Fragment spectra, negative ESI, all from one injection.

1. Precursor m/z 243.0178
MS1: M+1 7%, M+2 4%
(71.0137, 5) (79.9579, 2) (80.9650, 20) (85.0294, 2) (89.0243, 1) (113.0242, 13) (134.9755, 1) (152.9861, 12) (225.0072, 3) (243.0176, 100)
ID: Likely formula C6H12O8S ([M-H]-, ion C6H11O8S-). Class: Organooxygen compounds. RT = 47 s CE 30.
Peak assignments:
m/z 71.0137 C3H3O2-
m/z 80.9650 HO3S-
m/z 85.0294 C4H5O2-
m/z 89.0243 C3H5O3-
m/z 113.0242 C5H5O3-
m/z 134.9755 C3H3O4S-
m/z 152.9861 C3H5O5S-
m/z 225.0072 C6H9O7S-
m/z 243.0176 C6H11O8S- precursor
Possible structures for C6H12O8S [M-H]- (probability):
6-deoxy-6-sulfo-fructofuranose, O=S(=O)(O)CC1OC(O)(CO)C(O)C1O: 0.08
O=S(=O)(O)C1C(O)C(O)OC(CO)C1O (in silico): 0.03
none of these: 0.89

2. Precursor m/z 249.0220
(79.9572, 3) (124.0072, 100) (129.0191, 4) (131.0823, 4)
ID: The ion is C4H13N2O6S2-. RT = 48 s CE 30.
Peak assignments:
m/z 124.0072 C2H6NO3S-

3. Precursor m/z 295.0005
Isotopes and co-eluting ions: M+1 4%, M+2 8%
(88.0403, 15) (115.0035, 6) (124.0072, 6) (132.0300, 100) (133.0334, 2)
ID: Ion C6H9N4O6P2-; neutral C6H10N4O6P2, RDBE 5; structure open. RT = 47 s CE 30.
Peak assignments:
m/z 88.0403 C3H6NO2-

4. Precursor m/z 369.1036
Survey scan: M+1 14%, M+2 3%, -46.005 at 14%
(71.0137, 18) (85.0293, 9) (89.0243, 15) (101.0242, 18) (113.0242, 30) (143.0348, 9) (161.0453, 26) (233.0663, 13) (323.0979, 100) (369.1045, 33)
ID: The ion is C13H21O12-. RT = 50 s CE 30.
Peak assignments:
m/z 71.0137 C3H3O2-
m/z 85.0293 C4H5O2-
m/z 89.0243 C3H5O3-
m/z 101.0242 C4H5O3-
m/z 113.0242 C5H5O3-
m/z 143.0348 C6H7O4-
m/z 161.0453 C6H9O5-
m/z 233.0663 C9H13O7-
m/z 323.0979 C12H19O10-
m/z 369.1045 C13H21O12- precursor

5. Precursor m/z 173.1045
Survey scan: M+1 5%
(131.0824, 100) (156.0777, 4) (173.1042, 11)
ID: The ion is C6H13N4O2-. Class: Carboxylic acids and derivatives. RT = 44 s CE 30.
Peak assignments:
m/z 131.0824 C5H11N2O2-
m/z 156.0777 C6H10N3O2-
m/z 173.1042 C6H13N4O2- precursor

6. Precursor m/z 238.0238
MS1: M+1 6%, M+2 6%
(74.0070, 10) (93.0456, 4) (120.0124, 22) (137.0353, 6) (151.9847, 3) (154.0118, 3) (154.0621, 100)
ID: Unassigned. RT = 45 s CE 30.

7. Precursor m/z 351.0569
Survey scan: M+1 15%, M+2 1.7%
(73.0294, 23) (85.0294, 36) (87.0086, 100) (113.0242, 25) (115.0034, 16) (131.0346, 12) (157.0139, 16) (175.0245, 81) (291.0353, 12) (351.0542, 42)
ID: The ion is C12H15O12-. RT = 49 s CE 30.
Peak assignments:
m/z 73.0294 C3H5O2-
m/z 85.0294 C4H5O2-
m/z 87.0086 C3H3O3-
m/z 113.0242 C5H5O3-
m/z 115.0034 C4H3O4-
m/z 131.0346 C5H7O4-
m/z 157.0139 C6H5O5-
m/z 175.0245 C6H7O6-
m/z 291.0353 C10H11O10-
m/z 351.0542 C12H15O12- precursor

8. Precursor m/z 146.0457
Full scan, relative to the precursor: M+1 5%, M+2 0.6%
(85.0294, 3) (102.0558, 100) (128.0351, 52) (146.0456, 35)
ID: The ion is C5H8NO4-. Class: Carboxylic acids and derivatives. Possibly formed in the source. RT = 46 s CE 30.
Peak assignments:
m/z 102.0558 C4H8NO2-
m/z 128.0351 C5H6NO3-
m/z 146.0456 C5H8NO4- precursor

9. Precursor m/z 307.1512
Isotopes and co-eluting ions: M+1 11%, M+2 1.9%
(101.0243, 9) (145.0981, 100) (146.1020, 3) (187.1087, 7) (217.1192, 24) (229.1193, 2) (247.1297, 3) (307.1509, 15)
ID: The ion is C12H23N2O7-. Class: Carboxylic acids and derivatives. RT = 42 s CE 30.
Peak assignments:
m/z 101.0243 C4H5O3-
m/z 145.0981 C6H13N2O2-
m/z 187.1087 C8H15N2O3-
m/z 217.1192 C9H17N2O4-
m/z 307.1509 C12H23N2O7- precursor

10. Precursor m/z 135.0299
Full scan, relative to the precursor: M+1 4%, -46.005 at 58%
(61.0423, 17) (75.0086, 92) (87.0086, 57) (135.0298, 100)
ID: The ion is C4H7O5-. RT = 49 s CE 30.
Peak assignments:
m/z 75.0086 C2H3O3-
m/z 87.0086 C3H3O3-
m/z 135.0298 C4H7O5- precursor

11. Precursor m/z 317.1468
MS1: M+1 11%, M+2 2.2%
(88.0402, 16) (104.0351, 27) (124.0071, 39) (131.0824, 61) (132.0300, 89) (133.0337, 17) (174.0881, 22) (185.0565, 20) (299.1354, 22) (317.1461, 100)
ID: Likely formula C12H22N4O6 ([M-H]-, ion C12H21N4O6-). RT = 45 s CE 30.
Peak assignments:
m/z 88.0402 C3H6NO2-
m/z 104.0351 C3H6NO3-
m/z 131.0824 C5H11N2O2-
m/z 132.0300 C4H6NO4-
m/z 174.0881 C6H12N3O3-
m/z 185.0565 C7H9N2O4-
m/z 299.1354 C12H19N4O5-
m/z 317.1461 C12H21N4O6- precursor
Possible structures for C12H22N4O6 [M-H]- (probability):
Imidazolone A, NC(CCCN=C1NC(=O)C(CC(O)C(O)CO)N1)C(=O)O: 0.08
NCCCC(NC(=O)CNC(=O)C(N)CCC(=O)O)C(=O)O (in silico): 0.03
none of these: 0.89

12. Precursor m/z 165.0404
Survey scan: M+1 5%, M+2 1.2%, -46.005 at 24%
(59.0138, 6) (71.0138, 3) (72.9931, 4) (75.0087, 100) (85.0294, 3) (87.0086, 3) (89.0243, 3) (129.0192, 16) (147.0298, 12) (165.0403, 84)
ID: The ion is C5H9O6-. Class: Organooxygen compounds. RT = 48 s CE 30.
Peak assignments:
m/z 59.0138 C2H3O2-
m/z 72.9931 C2HO3-
m/z 75.0087 C2H3O3-
m/z 129.0192 C5H5O4-
m/z 147.0298 C5H7O5-
m/z 165.0403 C5H9O6- precursor

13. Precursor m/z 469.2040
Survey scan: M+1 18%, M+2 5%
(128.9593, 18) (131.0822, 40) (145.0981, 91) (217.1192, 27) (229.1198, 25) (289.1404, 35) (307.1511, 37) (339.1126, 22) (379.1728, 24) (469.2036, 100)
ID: Likely formula C18H34N2O12 ([M-H]-, ion C18H33N2O12-). RT = 43 s CE 30.
Peak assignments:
m/z 131.0822 C5H11N2O2-
m/z 145.0981 C6H13N2O2-
m/z 217.1192 C9H17N2O4-
m/z 229.1198 C10H17N2O4-
m/z 289.1404 C12H21N2O6-
m/z 307.1511 C12H23N2O7-
m/z 379.1728 C15H27N2O9-
m/z 469.2036 C18H33N2O12- precursor
Possible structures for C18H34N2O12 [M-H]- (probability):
NC(CCCCNCC(=O)C(O)C(OC1OC(CO)C(O)C(O)C1O)C(O)CO)C(=O)O: 0.13
NC(CCCCNCC1(O)OCC(O)C(OC2OC(CO)C(O)C(O)C2O)C1O)C(=O)O: 0.07
O=C(O)C(CCCCNCC(=O)C(O)C(O)C(O)CO)NCC(=O)C(O)C(O)C(O)CO: 0.06
none of these: 0.74

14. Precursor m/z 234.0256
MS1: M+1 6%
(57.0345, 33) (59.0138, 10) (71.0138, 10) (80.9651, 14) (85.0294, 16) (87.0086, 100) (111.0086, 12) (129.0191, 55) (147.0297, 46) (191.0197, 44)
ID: Likely formula C7H9NO8 ([M-H]-, ion C7H8NO8-). RT = 48 s CE 30.
Peak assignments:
m/z 57.0345 C3H5O-
m/z 59.0138 C2H3O2-
m/z 71.0138 C3H3O2-
m/z 85.0294 C4H5O2-
m/z 87.0086 C3H3O3-
m/z 111.0086 C5H3O3-
m/z 129.0191 C5H5O4-
m/z 147.0297 C5H7O5-
m/z 191.0197 C6H7O7-

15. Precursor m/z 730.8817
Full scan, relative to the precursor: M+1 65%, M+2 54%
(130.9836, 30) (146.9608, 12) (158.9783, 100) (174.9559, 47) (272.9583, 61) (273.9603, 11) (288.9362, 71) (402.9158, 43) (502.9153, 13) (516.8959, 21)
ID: Not annotated. RT = 41 s CE 30.

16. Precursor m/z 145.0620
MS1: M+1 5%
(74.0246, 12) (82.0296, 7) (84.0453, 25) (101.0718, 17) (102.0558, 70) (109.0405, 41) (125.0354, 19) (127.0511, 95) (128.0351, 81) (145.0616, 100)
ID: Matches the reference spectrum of Glutamine. Formula C5H10N2O3, ion [M-H]-, structure NC(=O)CCC(N)C(=O)O. No standard was run, so an isomer is possible. Belongs to Carboxylic acids and derivatives. RT = 46 s CE 30.
Peak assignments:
m/z 74.0246 C2H4NO2- glycinate
m/z 82.0296 C4H4NO-
m/z 84.0453 C4H6NO-
m/z 101.0718 C4H9N2O-
m/z 102.0558 C4H8NO2-
m/z 109.0405 C5H5N2O-
m/z 127.0511 C5H7N2O2-
m/z 128.0351 C5H6NO3-
m/z 145.0616 C5H9N2O3- precursor

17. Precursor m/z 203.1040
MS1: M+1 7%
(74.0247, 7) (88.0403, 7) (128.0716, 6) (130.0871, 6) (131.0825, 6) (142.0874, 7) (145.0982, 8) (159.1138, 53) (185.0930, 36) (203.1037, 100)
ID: The ion is C8H15N2O4-. Class: Carboxylic acids and derivatives. RT = 45 s CE 30.
Peak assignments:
m/z 74.0247 C2H4NO2-
m/z 88.0403 C3H6NO2-
m/z 128.0716 C6H10NO2-
m/z 130.0871 C6H12NO2-
m/z 131.0825 C5H11N2O2-
m/z 142.0874 C7H12NO2-
m/z 145.0982 C6H13N2O2-
m/z 159.1138 C7H15N2O2-
m/z 185.0930 C8H13N2O3-
m/z 203.1037 C8H15N2O4- precursor

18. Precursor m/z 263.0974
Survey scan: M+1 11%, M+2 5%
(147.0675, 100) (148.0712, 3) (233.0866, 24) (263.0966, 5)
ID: Likely formula C12H16N4OS ([M-H]-, ion C12H15N4OS-). RT = 45 s CE 30.
Peak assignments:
m/z 147.0675 C7H7N4-
m/z 233.0866 C11H13N4S-
m/z 263.0966 C12H15N4OS- precursor

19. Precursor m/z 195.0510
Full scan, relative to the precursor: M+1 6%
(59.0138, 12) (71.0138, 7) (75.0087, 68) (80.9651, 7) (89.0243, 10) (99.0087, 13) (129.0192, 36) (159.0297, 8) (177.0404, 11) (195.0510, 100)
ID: Formula C6H12O7, ion [M-H]-. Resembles Gluconic acid (O=C(O)C(O)C(O)C(O)C(O)CO) but not peak for peak; possibly an isomer. (Organic oxygen compounds > Organooxygen compounds). RT = 48 s CE 30.
Peak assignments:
m/z 59.0138 C2H3O2-
m/z 71.0138 C3H3O2-
m/z 75.0087 C2H3O3-
m/z 89.0243 C3H5O3-
m/z 99.0087 C4H3O3-
m/z 129.0192 C5H5O4-
m/z 159.0297 C6H7O5-
m/z 177.0404 C6H9O6-
m/z 195.0510 C6H11O7- precursor

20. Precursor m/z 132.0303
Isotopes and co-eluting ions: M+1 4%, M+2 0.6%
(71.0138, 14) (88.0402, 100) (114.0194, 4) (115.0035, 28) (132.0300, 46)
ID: The ion is C4H6NO4-. Class: Carboxylic acids and derivatives. RT = 46 s CE 30.
Peak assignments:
m/z 71.0138 C3H3O2-
m/z 88.0402 C3H6NO2-
m/z 114.0194 C4H4NO3-
m/z 115.0035 C4H3O4-
m/z 132.0300 C4H6NO4- precursor

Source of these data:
Mass spectrometer: Thermo Scientific Q Exactive Plus
